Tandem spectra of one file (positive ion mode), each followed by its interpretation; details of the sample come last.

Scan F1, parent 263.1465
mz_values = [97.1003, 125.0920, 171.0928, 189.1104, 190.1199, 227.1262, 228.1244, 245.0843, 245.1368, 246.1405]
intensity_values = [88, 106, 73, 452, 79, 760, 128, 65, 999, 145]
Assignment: C12H23O6+; most likely C12H22O6 as [M+H]+. No structure assigned. Likely class: Hydroxy acids and derivatives. (p = 0.96). Observed at 180 s.

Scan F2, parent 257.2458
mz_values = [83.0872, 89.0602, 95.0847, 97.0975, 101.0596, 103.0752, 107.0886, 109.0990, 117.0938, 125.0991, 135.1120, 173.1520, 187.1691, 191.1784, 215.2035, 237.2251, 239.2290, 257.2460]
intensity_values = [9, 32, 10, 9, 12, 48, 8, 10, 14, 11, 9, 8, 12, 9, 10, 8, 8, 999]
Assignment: C16H33O2+; most likely C16H32O2 as [M+H]+. No structure assigned. (p = 0.91). Observed at 457 s.
Structure candidates for C16H32O2 [M+H]+, most likely first: Methyl pentadecanoate, CCCCCCCCCCCCCCC(=O)OC, p=32%; none of these, p=68%

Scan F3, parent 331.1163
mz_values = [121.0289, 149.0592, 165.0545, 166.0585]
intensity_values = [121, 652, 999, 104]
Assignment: C18H19O6+; most likely C18H18O6 as [M+H]+. No structure assigned. Likely class: Benzene and substituted derivatives. (p = 0.95). Observed at 276 s.
Structure candidates for C18H18O6 [M+H]+, most likely first: O=C(OCCOCCOC(=O)c1ccc(O)cc1)c1ccccc1 (in silico), p=9%; O=C(OCCOCCOC(=O)c1ccccc1O)c1ccccc1 (in silico), p=5%; none of these, p=86%

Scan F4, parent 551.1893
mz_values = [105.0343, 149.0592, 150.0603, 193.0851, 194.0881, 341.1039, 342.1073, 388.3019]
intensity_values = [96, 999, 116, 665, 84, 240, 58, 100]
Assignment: Main product ions: 341.1039 C19H17O6+, 193.0851 C11H13O3+, 149.0592 C9H9O2+, 105.0343 C7H5O+. C30H31O10+; most likely C30H30O10 as [M+H]+. No structure assigned. Likely class: Benzene and substituted derivatives. (p = 0.96). Observed at 363 s.
Structure candidates for C30H30O10 [M+H]+, most likely first: O=C(OCCOCCOC(=O)c1ccccc1C(=O)OCCOCCOC(=O)c1ccccc1)c1ccccc1 (in silico), p=22%; none of these, p=78%

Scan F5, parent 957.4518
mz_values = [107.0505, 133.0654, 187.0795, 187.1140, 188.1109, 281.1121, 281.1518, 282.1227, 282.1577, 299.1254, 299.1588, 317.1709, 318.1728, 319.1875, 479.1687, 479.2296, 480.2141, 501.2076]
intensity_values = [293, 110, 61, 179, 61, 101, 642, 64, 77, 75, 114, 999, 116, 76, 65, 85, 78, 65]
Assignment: Ion formula C50H69O18+; adduct and structure open. (p = 0.94). Observed at 190 s.
Structure candidates for C25H34O9 [2M+H]+, most likely first: OCC1OC(OC(CCc2ccc(O)cc2)CC(O)CCc2ccc(O)cc2)C(O)C(O)C1O, p=30%; none of these, p=70%

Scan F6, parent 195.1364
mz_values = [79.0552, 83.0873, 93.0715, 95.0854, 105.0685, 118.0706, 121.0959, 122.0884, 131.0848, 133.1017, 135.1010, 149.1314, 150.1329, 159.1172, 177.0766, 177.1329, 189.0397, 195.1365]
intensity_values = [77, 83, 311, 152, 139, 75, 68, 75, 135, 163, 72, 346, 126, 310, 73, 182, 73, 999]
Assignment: Ion formula C12H19O2+; adduct and structure open. (p = 0.99). Observed at 249 s.
Structure candidates, most likely first: Sedanolide, CCCCC1OC(=O)C2=CCCCC21 as [M+H]+, p=10%; 5-(6-Methyl-6-hydroxyheptyl)furan-2(5H)-one, CC(C)(O)CCCCCC1C=CC(=O)O1 as [M+H-H2O]+, p=9%; 4,4,8-trimethyl-1-oxaspiro[4.5]dec-6-en-2-one, CC1C=CC2(CC1)OC(=O)CC2(C)C as [M+H]+, p=9%; none of these, p=72%

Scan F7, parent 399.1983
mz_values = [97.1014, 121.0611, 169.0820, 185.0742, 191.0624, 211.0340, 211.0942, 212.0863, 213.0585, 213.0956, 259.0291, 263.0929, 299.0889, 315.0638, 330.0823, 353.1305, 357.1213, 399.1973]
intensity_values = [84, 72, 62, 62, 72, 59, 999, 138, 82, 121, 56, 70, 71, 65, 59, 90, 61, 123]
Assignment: Ion formula C18H32NaO8+; adduct and structure open. Another ion of the same compound would help confirm this. (p = 0.98). Observed at 187 s.

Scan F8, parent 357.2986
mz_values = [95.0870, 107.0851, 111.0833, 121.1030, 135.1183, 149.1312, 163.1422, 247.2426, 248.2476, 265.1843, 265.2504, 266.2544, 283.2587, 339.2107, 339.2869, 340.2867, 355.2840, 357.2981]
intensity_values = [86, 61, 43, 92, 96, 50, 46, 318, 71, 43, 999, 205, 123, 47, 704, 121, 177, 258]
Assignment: The precursor loses H2O (water) to 339.2869. [M+H]+ of C21H40O4. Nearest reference: MG 18:1; the fit is partial. Double-bond position and branching are not determined. (monoacylglycerol). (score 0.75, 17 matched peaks). Observed at 434 s.

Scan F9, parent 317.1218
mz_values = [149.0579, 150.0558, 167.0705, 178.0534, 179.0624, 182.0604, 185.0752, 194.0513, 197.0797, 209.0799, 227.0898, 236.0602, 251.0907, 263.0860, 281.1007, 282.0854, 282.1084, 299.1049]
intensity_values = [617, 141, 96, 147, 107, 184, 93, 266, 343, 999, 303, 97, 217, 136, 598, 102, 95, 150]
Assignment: Ion formula C14H21O8+; adduct and structure open. Possibly formed in the source. (p = 0.93). Observed at 136 s.

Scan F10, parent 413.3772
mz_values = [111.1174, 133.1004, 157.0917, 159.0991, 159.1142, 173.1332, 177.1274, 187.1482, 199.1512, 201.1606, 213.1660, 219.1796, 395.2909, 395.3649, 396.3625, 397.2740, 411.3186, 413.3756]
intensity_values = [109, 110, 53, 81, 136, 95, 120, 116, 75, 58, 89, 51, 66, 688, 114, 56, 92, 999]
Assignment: Fragments: 395.3649 C29H47+, 177.1274 C12H17O+. Ion formula C29H49O+; adduct and structure open. (p = 0.99). Observed at 472 s.
Structure candidates for C29H48O [M+H]+, most likely first: 4,4-dimethyl-8,14-cholestadien-3beta-ol, CC(C)CCCC(C)C1CC=C2C3=C(CCC21C)C1(C)CCC(O)C(C)(C)C1CC3, p=9%; CC(C)CCCC(C)C1CCC2C3=CC=C4CCC(O)CCC4(C)C(CCC21C)C3, p=5%; none of these, p=86%

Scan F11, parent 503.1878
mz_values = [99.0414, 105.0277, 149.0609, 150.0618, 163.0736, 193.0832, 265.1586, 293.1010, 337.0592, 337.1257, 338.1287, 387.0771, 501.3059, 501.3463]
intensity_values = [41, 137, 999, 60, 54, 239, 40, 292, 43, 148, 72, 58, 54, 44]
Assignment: Main product ions: 293.1010 C15H17O6+, 163.0736 C10H11O2+, 149.0609 C9H9O2+. C26H31O10+; most likely C26H30O10 as [M+H]+. No structure assigned. (p = 0.93). Observed at 334 s.
Structure candidates for C26H30O10 [M+H]+, most likely first: O=C(CCC(=O)OCCOCCOC(=O)c1ccccc1)OCCOCCOC(=O)c1ccccc1 (in silico), p=22%; none of these, p=78%

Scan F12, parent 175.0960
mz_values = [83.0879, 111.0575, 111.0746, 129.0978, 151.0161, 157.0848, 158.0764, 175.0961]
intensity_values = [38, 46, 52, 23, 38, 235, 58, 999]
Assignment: C8H15O4+; most likely C8H14O4 as [M+H]+. No structure assigned. (p = 0.96). Observed at 158 s.
Structure candidates for C8H14O4 [M+H]+, most likely first: Suberic acid, O=C(O)CCCCCCC(=O)O, p=30%; 7-Methoxy-7-oxoheptanoic acid, COC(=O)CCCCCC(=O)O, p=3%; none of these, p=67%

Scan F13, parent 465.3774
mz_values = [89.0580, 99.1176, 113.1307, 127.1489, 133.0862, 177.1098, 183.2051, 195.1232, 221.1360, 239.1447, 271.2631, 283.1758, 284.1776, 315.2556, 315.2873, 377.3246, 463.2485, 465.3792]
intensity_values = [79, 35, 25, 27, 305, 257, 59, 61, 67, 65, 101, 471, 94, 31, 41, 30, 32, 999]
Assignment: C25H53O7+; most likely C25H52O7 as [M+H]+. No structure assigned. (p = 0.96). Observed at 398 s.
Structure candidates for C25H52O7 [M+H]+, most likely first: CCCCCCCCCCCCCOCCOCCOCCOCCOCCOCCO, p=34%; CC(C)CCCCCCCCCCOCCOCCOCCOCCOCCOCCO, p=13%; none of these, p=53%

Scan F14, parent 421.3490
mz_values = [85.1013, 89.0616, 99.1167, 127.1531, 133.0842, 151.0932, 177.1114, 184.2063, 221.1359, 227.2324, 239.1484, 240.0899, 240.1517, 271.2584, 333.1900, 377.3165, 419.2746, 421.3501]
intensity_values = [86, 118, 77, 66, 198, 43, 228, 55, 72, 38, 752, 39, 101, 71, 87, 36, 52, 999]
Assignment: Ion formula C23H49O6+; adduct and structure open. Likely class: Organooxygen compounds. Possibly formed in the source. (p = 0.99). Observed at 396 s.

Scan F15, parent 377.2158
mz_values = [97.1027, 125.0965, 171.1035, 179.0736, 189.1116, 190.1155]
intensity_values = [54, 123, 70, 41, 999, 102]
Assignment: Ion formula C18H33O8+; adduct and structure open. Likely class: Fatty Acyls. (p = 1.00). Observed at 187 s.

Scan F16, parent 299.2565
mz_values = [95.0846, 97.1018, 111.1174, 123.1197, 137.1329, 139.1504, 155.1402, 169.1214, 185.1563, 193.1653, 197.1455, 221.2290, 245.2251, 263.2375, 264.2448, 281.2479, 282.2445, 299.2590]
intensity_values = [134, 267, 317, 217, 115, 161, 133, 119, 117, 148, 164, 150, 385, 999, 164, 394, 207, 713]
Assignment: Fragments: 281.2479 C18H33O2+, 263.2375 C18H31O+. Ion formula C18H35O3+; adduct and structure open. (p = 0.99). Observed at 403 s.

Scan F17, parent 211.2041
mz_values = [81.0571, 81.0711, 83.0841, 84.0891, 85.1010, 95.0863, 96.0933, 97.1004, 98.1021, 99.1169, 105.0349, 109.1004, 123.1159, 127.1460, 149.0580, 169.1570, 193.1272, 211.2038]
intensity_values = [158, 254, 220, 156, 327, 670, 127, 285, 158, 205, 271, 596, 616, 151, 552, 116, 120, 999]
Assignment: Ion formula C14H27O+; adduct and structure open. (p = 0.99). Observed at 417 s.
Structure candidates for C14H28O2 [M+H-H2O]+, most likely first: Myristic acid, CCCCCCCCCCCCCC(=O)O, p=30%; 1-hydroxytetradecan-4-one, CCCCCCCCCCC(=O)CCCO, p=4%; none of these, p=66%

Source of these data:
Source given for the study: environmental samples
Instrument: maXis
Treatment: cadaver decomposition
Method: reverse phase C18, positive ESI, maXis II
Material: soil swab near human cadaver
Setting: temperate forest facility
Title: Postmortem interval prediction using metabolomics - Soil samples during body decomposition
